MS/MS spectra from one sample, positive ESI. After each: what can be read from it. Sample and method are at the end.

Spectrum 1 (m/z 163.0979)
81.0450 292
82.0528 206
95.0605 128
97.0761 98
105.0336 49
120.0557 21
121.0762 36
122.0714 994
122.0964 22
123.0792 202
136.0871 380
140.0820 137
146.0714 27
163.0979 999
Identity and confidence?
The ion is C8H11N4+. Confidence 1.00. Eluted at 12.0 min.
Peaks:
  m/z 81.0450 C4H5N2+ (C4H6N2 lost)
  m/z 95.0605 C5H7N2+ (C3H4N2 lost)
  m/z 97.0761 C5H9N2+ (C3H2N2 lost)
  m/z 122.0714 C6H8N3+ (C2H3N lost)
  m/z 123.0792 C6H9N3+•
  m/z 136.0871 C7H10N3+ (HCN lost)
  m/z 163.0979 C8H11N4+ precursor

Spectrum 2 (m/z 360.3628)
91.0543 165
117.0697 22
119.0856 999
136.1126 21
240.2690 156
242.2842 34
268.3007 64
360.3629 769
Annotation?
The ion is C25H46N+. Confidence 1.00. Eluted at 12.1 min.
Peaks:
  m/z 91.0543 C7H7+
  m/z 119.0856 C9H11+
  m/z 240.2690 C16H34N+ (C9H12 lost)
  m/z 268.3007 C18H38N+ (C7H8 lost)
  m/z 360.3629 C25H46N+ precursor

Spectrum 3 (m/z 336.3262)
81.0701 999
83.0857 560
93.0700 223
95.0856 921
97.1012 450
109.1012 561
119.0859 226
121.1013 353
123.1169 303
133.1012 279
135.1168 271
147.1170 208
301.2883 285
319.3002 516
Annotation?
C22H42NO+; most likely C22H41NO as [M+H]+. No structure assigned. Confidence 0.95. Eluted at 12.1 min.
Peaks:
  m/z 81.0701 C6H9+
  m/z 83.0857 C6H11+
  m/z 93.0700 C7H9+
  m/z 95.0856 C7H11+
  m/z 97.1012 C7H13+
  m/z 109.1012 C8H13+
  m/z 119.0859 C9H11+
  m/z 121.1013 C9H13+
  m/z 123.1169 C9H15+
  m/z 133.1012 C10H13+
  m/z 135.1168 C10H15+
  m/z 147.1170 C11H15+ (C11H27NO lost)
  m/z 301.2883 C22H37+ (H2O + NH3 lost)
  m/z 319.3002 C22H39O+ (NH3 lost)

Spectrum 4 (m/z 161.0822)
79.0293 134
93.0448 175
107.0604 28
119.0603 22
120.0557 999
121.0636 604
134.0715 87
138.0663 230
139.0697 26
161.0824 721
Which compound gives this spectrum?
The ion is C8H9N4+. Confidence 1.00. Eluted at 12.1 min.
Peaks:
  m/z 79.0293 C4H3N2+ (C4H6N2 lost)
  m/z 93.0448 C5H5N2+ (C3H4N2 lost)
  m/z 120.0557 C6H6N3+ (C2H3N lost)
  m/z 121.0636 C6H7N3+•
  m/z 134.0715 C7H8N3+ (HCN lost)
  m/z 161.0824 C8H9N4+ precursor

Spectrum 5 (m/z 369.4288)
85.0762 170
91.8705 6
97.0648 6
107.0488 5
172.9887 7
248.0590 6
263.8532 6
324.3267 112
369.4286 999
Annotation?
Not annotated. Eluted at 12.2 min.

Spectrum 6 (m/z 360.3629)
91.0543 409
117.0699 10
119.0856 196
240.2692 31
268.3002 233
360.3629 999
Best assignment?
The ion is C25H46N+. Confidence 1.00. Eluted at 12.3 min.
Peaks:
  m/z 91.0543 C7H7+
  m/z 119.0856 C9H11+
  m/z 240.2692 C16H34N+ (C9H12 lost)
  m/z 268.3002 C18H38N+ (C7H8 lost)
  m/z 360.3629 C25H46N+ precursor

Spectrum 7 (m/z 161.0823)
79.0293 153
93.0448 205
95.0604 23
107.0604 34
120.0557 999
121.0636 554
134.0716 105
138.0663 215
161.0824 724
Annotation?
The ion is C8H9N4+. Confidence 1.00. Eluted at 12.3 min.
Peaks:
  m/z 79.0293 C4H3N2+ (C4H6N2 lost)
  m/z 93.0448 C5H5N2+ (C3H4N2 lost)
  m/z 120.0557 C6H6N3+ (C2H3N lost)
  m/z 121.0636 C6H7N3+•
  m/z 134.0716 C7H8N3+ (HCN lost)
  m/z 161.0824 C8H9N4+ precursor

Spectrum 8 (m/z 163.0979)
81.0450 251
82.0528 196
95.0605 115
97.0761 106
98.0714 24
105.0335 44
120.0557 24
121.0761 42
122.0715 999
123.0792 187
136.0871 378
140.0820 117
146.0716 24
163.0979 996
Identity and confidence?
The ion is C8H11N4+. Confidence 1.00. Eluted at 12.3 min.
Peaks:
  m/z 81.0450 C4H5N2+ (C4H6N2 lost)
  m/z 95.0605 C5H7N2+ (C3H4N2 lost)
  m/z 97.0761 C5H9N2+ (C3H2N2 lost)
  m/z 121.0761 C7H9N2+ (CH2N2 lost)
  m/z 122.0715 C6H8N3+ (C2H3N lost)
  m/z 123.0792 C6H9N3+•
  m/z 136.0871 C7H10N3+ (HCN lost)
  m/z 163.0979 C8H11N4+ precursor

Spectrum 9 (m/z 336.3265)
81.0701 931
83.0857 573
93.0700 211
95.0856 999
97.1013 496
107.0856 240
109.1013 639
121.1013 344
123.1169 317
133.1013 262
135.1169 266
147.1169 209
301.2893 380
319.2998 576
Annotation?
C22H42NO+; most likely C22H41NO as [M+H]+. No structure assigned. Confidence 0.95. Eluted at 12.3 min.
Peaks:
  m/z 81.0701 C6H9+
  m/z 83.0857 C6H11+
  m/z 93.0700 C7H9+
  m/z 95.0856 C7H11+
  m/z 97.1013 C7H13+
  m/z 107.0856 C8H11+
  m/z 109.1013 C8H13+
  m/z 121.1013 C9H13+
  m/z 123.1169 C9H15+
  m/z 133.1013 C10H13+
  m/z 135.1169 C10H15+
  m/z 147.1169 C11H15+ (C11H27NO lost)
  m/z 301.2893 C22H37+ (H2O + NH3 lost)
  m/z 319.2998 C22H39O+ (NH3 lost)

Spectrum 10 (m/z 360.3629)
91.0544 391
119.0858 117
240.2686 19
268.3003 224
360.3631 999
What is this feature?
The ion is C25H46N+. Confidence 1.00. Eluted at 12.3 min.
Peaks:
  m/z 91.0544 C7H7+
  m/z 119.0858 C9H11+
  m/z 240.2686 C16H34N+ (C9H12 lost)
  m/z 268.3003 C18H38N+ (C7H8 lost)
  m/z 360.3631 C25H46N+ precursor

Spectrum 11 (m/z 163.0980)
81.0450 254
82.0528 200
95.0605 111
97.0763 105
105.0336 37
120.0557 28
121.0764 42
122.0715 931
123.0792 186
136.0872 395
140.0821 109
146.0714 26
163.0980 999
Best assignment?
The ion is C8H11N4+. Confidence 1.00. Eluted at 12.4 min.
Peaks:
  m/z 81.0450 C4H5N2+ (C4H6N2 lost)
  m/z 95.0605 C5H7N2+ (C3H4N2 lost)
  m/z 97.0763 C5H9N2+ (C3H2N2 lost)
  m/z 121.0764 C7H9N2+ (CH2N2 lost)
  m/z 122.0715 C6H8N3+ (C2H3N lost)
  m/z 123.0792 C6H9N3+•
  m/z 136.0872 C7H10N3+ (HCN lost)
  m/z 163.0980 C8H11N4+ precursor

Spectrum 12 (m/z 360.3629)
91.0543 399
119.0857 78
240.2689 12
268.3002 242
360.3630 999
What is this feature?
The ion is C25H46N+. Confidence 1.00. Eluted at 12.5 min.
Peaks:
  m/z 91.0543 C7H7+
  m/z 119.0857 C9H11+
  m/z 268.3002 C18H38N+ (C7H8 lost)
  m/z 360.3630 C25H46N+ precursor

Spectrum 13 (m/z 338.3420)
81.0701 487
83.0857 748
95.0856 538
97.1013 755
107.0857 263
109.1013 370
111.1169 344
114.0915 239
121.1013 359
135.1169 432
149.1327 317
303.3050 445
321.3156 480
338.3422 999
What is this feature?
The ion is C22H44NO+. Possibly formed in the source. Confidence 1.00. Eluted at 12.6 min.
Peaks:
  m/z 81.0701 C6H9+
  m/z 83.0857 C6H11+
  m/z 95.0856 C7H11+
  m/z 97.1013 C7H13+
  m/z 107.0857 C8H11+
  m/z 109.1013 C8H13+
  m/z 111.1169 C8H15+
  m/z 114.0915 C6H12NO+
  m/z 121.1013 C9H13+
  m/z 135.1169 C10H15+
  m/z 149.1327 C11H17+ (C11H27NO lost)
  m/z 303.3050 C22H39+ (H2O + NH3 lost)
  m/z 321.3156 C22H41O+ (NH3 lost)
  m/z 338.3422 C22H44NO+ precursor

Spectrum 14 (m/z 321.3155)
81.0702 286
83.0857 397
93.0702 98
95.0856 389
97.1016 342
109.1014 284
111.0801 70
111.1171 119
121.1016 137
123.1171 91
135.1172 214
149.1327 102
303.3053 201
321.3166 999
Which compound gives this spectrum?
The ion is C22H41O+. Confidence 1.00. Eluted at 12.6 min.
Peaks:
  m/z 81.0702 C6H9+
  m/z 83.0857 C6H11+
  m/z 93.0702 C7H9+
  m/z 95.0856 C7H11+
  m/z 97.1016 C7H13+
  m/z 109.1014 C8H13+
  m/z 111.0801 C7H11O+
  m/z 111.1171 C8H15+
  m/z 121.1016 C9H13+
  m/z 123.1171 C9H15+ (C13H26O lost)
  m/z 135.1172 C10H15+ (C12H26O lost)
  m/z 149.1327 C11H17+ (C11H24O lost)
  m/z 303.3053 C22H39+ (H2O lost)
  m/z 321.3166 C22H41O+ precursor

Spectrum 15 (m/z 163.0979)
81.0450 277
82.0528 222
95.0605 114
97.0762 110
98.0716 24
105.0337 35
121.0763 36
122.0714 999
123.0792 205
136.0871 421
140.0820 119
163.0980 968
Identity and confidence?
The ion is C8H11N4+. Confidence 1.00. Eluted at 12.6 min.
Peaks:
  m/z 81.0450 C4H5N2+ (C4H6N2 lost)
  m/z 95.0605 C5H7N2+ (C3H4N2 lost)
  m/z 97.0762 C5H9N2+ (C3H2N2 lost)
  m/z 122.0714 C6H8N3+ (C2H3N lost)
  m/z 123.0792 C6H9N3+•
  m/z 136.0871 C7H10N3+ (HCN lost)
  m/z 163.0980 C8H11N4+ precursor

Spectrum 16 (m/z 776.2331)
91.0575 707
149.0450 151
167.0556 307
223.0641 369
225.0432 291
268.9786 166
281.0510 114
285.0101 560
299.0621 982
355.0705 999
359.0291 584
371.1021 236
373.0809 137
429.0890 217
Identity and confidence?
Unknown. Eluted at 12.6 min.

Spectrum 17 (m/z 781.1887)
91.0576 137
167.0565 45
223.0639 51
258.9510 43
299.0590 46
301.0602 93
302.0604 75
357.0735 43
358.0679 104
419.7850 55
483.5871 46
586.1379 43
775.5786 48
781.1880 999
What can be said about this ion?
Not annotated. Eluted at 12.6 min.

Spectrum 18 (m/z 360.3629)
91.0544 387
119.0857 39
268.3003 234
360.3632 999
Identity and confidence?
[M]+ of C25H46N: Cetalkonium, CCCCCCCCCCCCCCCC[N+](C)(C)Cc1ccccc1, or an isomer much like it. Likely class: Benzene and substituted derivatives. Confidence 0.97. Eluted at 12.7 min.
Possible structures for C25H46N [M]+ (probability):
  Cetalkonium, CCCCCCCCCCCCCCCC[N+](C)(C)Cc1ccccc1 0.97
  none of these 0.03
Peaks:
  m/z 91.0544 C7H7+
  m/z 119.0857 C9H11+
  m/z 268.3003 C18H38N+ (C7H8 lost)
  m/z 360.3632 C25H46N+ precursor

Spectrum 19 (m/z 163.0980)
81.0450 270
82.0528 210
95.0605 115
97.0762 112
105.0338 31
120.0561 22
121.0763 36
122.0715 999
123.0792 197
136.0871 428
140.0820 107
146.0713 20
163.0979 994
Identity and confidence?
The ion is C8H11N4+. Confidence 1.00. Eluted at 12.7 min.
Peaks:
  m/z 81.0450 C4H5N2+ (C4H6N2 lost)
  m/z 95.0605 C5H7N2+ (C3H4N2 lost)
  m/z 97.0762 C5H9N2+ (C3H2N2 lost)
  m/z 122.0715 C6H8N3+ (C2H3N lost)
  m/z 123.0792 C6H9N3+•
  m/z 136.0871 C7H10N3+ (HCN lost)
  m/z 163.0979 C8H11N4+ precursor

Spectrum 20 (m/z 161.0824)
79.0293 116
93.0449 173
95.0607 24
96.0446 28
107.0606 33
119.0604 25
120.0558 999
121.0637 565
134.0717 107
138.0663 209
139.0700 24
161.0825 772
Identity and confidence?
The ion is C8H9N4+. Confidence 1.00. Eluted at 12.7 min.
Peaks:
  m/z 79.0293 C4H3N2+ (C4H6N2 lost)
  m/z 93.0449 C5H5N2+ (C3H4N2 lost)
  m/z 120.0558 C6H6N3+ (C2H3N lost)
  m/z 121.0637 C6H7N3+•
  m/z 134.0717 C7H8N3+ (HCN lost)
  m/z 161.0825 C8H9N4+ precursor

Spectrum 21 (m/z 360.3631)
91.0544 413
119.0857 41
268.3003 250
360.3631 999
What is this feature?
[M]+ of C25H46N: Cetalkonium, CCCCCCCCCCCCCCCC[N+](C)(C)Cc1ccccc1, or an isomer much like it. Confidence 0.97. Eluted at 12.8 min.
Possible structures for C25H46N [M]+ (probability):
  Cetalkonium, CCCCCCCCCCCCCCCC[N+](C)(C)Cc1ccccc1 0.97
  none of these 0.03
Peaks:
  m/z 91.0544 C7H7+
  m/z 119.0857 C9H11+
  m/z 268.3003 C18H38N+ (C7H8 lost)
  m/z 360.3631 C25H46N+ precursor

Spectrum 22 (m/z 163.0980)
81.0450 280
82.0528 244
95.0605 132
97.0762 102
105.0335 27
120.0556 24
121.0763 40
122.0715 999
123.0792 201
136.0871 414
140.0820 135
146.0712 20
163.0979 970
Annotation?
The ion is C8H11N4+. Confidence 1.00. Eluted at 12.8 min.
Peaks:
  m/z 81.0450 C4H5N2+ (C4H6N2 lost)
  m/z 95.0605 C5H7N2+ (C3H4N2 lost)
  m/z 97.0762 C5H9N2+ (C3H2N2 lost)
  m/z 122.0715 C6H8N3+ (C2H3N lost)
  m/z 123.0792 C6H9N3+•
  m/z 136.0871 C7H10N3+ (HCN lost)
  m/z 163.0979 C8H11N4+ precursor

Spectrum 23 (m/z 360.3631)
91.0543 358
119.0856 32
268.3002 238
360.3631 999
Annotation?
[M]+ of C25H46N: Cetalkonium, CCCCCCCCCCCCCCCC[N+](C)(C)Cc1ccccc1, or an isomer much like it. Confidence 0.97. Eluted at 12.8 min.
Possible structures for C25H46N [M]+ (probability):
  Cetalkonium, CCCCCCCCCCCCCCCC[N+](C)(C)Cc1ccccc1 0.97
  none of these 0.03
Peaks:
  m/z 91.0543 C7H7+
  m/z 119.0856 C9H11+
  m/z 268.3002 C18H38N+ (C7H8 lost)
  m/z 360.3631 C25H46N+ precursor

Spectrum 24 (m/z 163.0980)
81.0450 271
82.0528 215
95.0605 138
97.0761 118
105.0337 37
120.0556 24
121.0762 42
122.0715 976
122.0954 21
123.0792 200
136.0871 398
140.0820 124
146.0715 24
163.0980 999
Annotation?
The ion is C8H11N4+. Confidence 1.00. Eluted at 12.9 min.
Peaks:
  m/z 81.0450 C4H5N2+ (C4H6N2 lost)
  m/z 95.0605 C5H7N2+ (C3H4N2 lost)
  m/z 97.0761 C5H9N2+ (C3H2N2 lost)
  m/z 121.0762 C7H9N2+ (CH2N2 lost)
  m/z 122.0715 C6H8N3+ (C2H3N lost)
  m/z 123.0792 C6H9N3+•
  m/z 136.0871 C7H10N3+ (HCN lost)
  m/z 163.0980 C8H11N4+ precursor

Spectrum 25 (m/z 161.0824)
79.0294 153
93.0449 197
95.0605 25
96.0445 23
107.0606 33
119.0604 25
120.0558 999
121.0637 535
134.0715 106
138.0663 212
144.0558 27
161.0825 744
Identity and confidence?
The ion is C8H9N4+. Confidence 1.00. Eluted at 12.9 min.
Peaks:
  m/z 79.0294 C4H3N2+ (C4H6N2 lost)
  m/z 93.0449 C5H5N2+ (C3H4N2 lost)
  m/z 120.0558 C6H6N3+ (C2H3N lost)
  m/z 121.0637 C6H7N3+•
  m/z 134.0715 C7H8N3+ (HCN lost)
  m/z 161.0825 C8H9N4+ precursor

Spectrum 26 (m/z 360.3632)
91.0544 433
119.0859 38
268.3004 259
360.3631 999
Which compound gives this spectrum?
[M]+ of C25H46N: Cetalkonium, CCCCCCCCCCCCCCCC[N+](C)(C)Cc1ccccc1, or an isomer much like it. Likely class: Benzene and substituted derivatives. Confidence 0.97. Eluted at 12.9 min.
Possible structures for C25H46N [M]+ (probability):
  Cetalkonium, CCCCCCCCCCCCCCCC[N+](C)(C)Cc1ccccc1 0.97
  none of these 0.03
Peaks:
  m/z 91.0544 C7H7+
  m/z 119.0859 C9H11+
  m/z 268.3004 C18H38N+ (C7H8 lost)
  m/z 360.3631 C25H46N+ precursor

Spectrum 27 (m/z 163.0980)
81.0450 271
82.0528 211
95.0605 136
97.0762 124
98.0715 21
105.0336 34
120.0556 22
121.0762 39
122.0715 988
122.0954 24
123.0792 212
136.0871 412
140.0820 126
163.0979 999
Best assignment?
The ion is C8H11N4+. Confidence 1.00. Eluted at 13.0 min.
Peaks:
  m/z 81.0450 C4H5N2+ (C4H6N2 lost)
  m/z 95.0605 C5H7N2+ (C3H4N2 lost)
  m/z 97.0762 C5H9N2+ (C3H2N2 lost)
  m/z 122.0715 C6H8N3+ (C2H3N lost)
  m/z 123.0792 C6H9N3+•
  m/z 136.0871 C7H10N3+ (HCN lost)
  m/z 163.0979 C8H11N4+ precursor

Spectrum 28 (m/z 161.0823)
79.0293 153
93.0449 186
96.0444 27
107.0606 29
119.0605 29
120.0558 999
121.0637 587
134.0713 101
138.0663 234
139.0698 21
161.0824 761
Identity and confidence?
The ion is C8H9N4+. Confidence 1.00. Eluted at 13.0 min.
Peaks:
  m/z 79.0293 C4H3N2+ (C4H6N2 lost)
  m/z 93.0449 C5H5N2+ (C3H4N2 lost)
  m/z 120.0558 C6H6N3+ (C2H3N lost)
  m/z 121.0637 C6H7N3+•
  m/z 134.0713 C7H8N3+ (HCN lost)
  m/z 161.0824 C8H9N4+ precursor

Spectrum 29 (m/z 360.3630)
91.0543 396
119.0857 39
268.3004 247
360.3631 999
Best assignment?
[M]+ of C25H46N: Cetalkonium, CCCCCCCCCCCCCCCC[N+](C)(C)Cc1ccccc1, or an isomer much like it. Confidence 0.97. Eluted at 13.0 min.
Possible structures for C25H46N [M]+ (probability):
  Cetalkonium, CCCCCCCCCCCCCCCC[N+](C)(C)Cc1ccccc1 0.97
  none of these 0.03
Peaks:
  m/z 91.0543 C7H7+
  m/z 119.0857 C9H11+
  m/z 268.3004 C18H38N+ (C7H8 lost)
  m/z 360.3631 C25H46N+ precursor

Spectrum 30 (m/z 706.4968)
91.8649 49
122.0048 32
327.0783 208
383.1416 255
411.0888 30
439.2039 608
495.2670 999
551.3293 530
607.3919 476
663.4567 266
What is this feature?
No confident match or formula. Eluted at 13.0 min.

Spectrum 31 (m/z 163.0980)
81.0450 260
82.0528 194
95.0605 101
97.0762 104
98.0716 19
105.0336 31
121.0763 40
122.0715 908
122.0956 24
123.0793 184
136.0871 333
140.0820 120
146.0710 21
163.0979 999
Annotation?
The ion is C8H11N4+. Confidence 1.00. Eluted at 13.1 min.
Peaks:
  m/z 81.0450 C4H5N2+ (C4H6N2 lost)
  m/z 95.0605 C5H7N2+ (C3H4N2 lost)
  m/z 97.0762 C5H9N2+ (C3H2N2 lost)
  m/z 121.0763 C7H9N2+ (CH2N2 lost)
  m/z 122.0715 C6H8N3+ (C2H3N lost)
  m/z 123.0793 C6H9N3+•
  m/z 136.0871 C7H10N3+ (HCN lost)
  m/z 163.0979 C8H11N4+ precursor

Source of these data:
Source given for the study: environmental samples
Instrument: Q Exactive
Run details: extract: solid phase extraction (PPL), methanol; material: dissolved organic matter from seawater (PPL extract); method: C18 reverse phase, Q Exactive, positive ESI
Project: Lab ETNP 2017 and 2018
Accession: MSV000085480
